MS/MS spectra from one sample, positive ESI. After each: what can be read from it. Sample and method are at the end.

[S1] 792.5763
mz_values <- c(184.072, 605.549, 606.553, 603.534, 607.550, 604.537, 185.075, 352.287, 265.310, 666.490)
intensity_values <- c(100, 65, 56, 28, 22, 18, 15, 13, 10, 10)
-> Ion formula C42H83NO10P+; adduct and structure open. Retention 13.3 min.

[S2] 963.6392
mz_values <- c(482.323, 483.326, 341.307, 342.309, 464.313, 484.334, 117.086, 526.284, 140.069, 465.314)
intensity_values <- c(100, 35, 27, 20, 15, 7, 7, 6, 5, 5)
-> Ion formula C46H97N2O14P2+; adduct and structure open. Likely class: Glycerophospholipids. Retention 7.4 min.

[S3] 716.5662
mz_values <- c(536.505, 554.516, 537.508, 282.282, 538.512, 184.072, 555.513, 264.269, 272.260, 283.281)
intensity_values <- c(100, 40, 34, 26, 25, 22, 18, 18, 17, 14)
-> Likely formula C40H77NO9 ([M+H]+, ion C40H78NO9+). Retention 10.4 min.

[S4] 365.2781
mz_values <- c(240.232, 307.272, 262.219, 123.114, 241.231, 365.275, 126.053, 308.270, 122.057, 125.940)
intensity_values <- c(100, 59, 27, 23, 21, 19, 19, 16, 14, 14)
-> Lauramidopropyl betaine, CCCCCCCCCCCC(=O)NCCC[N+](C)(C)CC(=O)[O-] or a close isomer (C19H38N2O3, [M+Na]+). Retention 5.4 min.
Candidates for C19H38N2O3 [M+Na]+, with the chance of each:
1.00 Lauramidopropyl betaine, CCCCCCCCCCCC(=O)NCCC[N+](C)(C)CC(=O)[O-]
0.00 none of these

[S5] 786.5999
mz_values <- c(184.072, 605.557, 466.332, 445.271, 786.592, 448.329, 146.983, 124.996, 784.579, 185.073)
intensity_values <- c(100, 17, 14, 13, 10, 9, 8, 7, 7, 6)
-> Ion formula C44H85NO8P+; adduct and structure open. Likely class: Glycerophospholipids. Retention 7.6 min.

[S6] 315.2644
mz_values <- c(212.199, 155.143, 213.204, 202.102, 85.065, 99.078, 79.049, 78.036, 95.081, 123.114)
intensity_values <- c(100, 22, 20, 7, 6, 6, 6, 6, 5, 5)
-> Ion formula C17H35N2O3+; adduct and structure open. Retention 4.8 min.
Candidates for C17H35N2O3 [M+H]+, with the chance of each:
0.55 carboxymethyl-[3-(decanoylamino)propyl]-dimethylazanium, CCCCCCCCCC(=O)NCCC[N+](C)(C)CC(=O)O
0.45 none of these

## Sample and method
Sample origin: Homo sapiens
Acquired on: maXis
Time: day -80
Method: maXis
Material: sputum
Clinical group: non-cystic fibrosis
Title: Rapid Response non-CF1
Accession: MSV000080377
